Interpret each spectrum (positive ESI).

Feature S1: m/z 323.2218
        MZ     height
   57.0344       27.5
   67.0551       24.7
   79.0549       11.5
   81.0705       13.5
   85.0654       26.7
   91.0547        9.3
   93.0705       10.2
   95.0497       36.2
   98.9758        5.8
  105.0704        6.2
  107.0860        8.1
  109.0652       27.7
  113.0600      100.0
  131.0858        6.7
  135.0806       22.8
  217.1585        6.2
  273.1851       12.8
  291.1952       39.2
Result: Composition C19H31O4+; not identified further. CE 27.5.
Fragment ions: 57.0344 C3H5O+ | 67.0551 C5H7+ | 79.0549 C6H7+ | 81.0705 C6H9+ | 85.0654 C5H9O+ | 91.0547 C7H7+ | 93.0705 C7H9+ | 95.0497 C6H7O+ | 105.0704 C8H9+ | 107.0860 C8H11+ | 109.0652 C7H9O+ | 113.0600 C6H9O2+ | 131.0858 C10H11+ | 135.0806 C9H11O+ | 217.1585 C15H21O+ | 273.1851 C18H25O2+ loss of CH6O2 | 291.1952 C18H27O3+ loss of CH4O

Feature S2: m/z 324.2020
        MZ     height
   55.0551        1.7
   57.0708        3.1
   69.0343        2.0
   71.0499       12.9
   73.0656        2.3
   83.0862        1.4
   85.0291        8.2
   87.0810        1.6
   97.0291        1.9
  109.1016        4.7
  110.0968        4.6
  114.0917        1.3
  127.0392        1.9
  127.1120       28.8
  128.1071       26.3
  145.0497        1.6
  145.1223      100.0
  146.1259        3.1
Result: Composition C14H30NO7+; not identified further. Likely class: Fatty Acyls. CE 27.5.
Fragment ions: 71.0499 C4H7O+ | 85.0291 C4H5O2+ | 109.1016 C8H13+ | 127.1120 C8H15O+ | 145.1223 C8H17O2+

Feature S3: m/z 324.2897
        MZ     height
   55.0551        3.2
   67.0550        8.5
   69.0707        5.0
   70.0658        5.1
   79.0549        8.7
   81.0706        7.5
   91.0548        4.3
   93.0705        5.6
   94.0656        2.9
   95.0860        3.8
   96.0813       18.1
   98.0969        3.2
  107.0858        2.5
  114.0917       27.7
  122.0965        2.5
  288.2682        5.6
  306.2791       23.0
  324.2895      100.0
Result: Likely formula C20H37NO2 ([M+H]+, ion C20H38NO2+). CE 27.5.
Fragment ions: 55.0551 C4H7+ | 67.0550 C5H7+ | 69.0707 C5H9+ | 70.0658 C4H8N+ | 79.0549 C6H7+ | 81.0706 C6H9+ | 91.0548 C7H7+ | 93.0705 C7H9+ | 94.0656 C6H8N+ | 95.0860 C7H11+ | 96.0813 C6H10N+ | 98.0969 C6H12N+ | 107.0858 C8H11+ | 114.0917 C6H12NO+ | 122.0965 C8H12N+ | 288.2682 C20H34N+ loss of 2 H2O | 306.2791 C20H36NO+ loss of H2O | 324.2895 precursor

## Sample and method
Organism listed for the study: Pinellia ternata
Mass spectrometer: Q Exactive
Title: Reference metabolome of Pinellia ternata, several tissues, redundant spectra removed
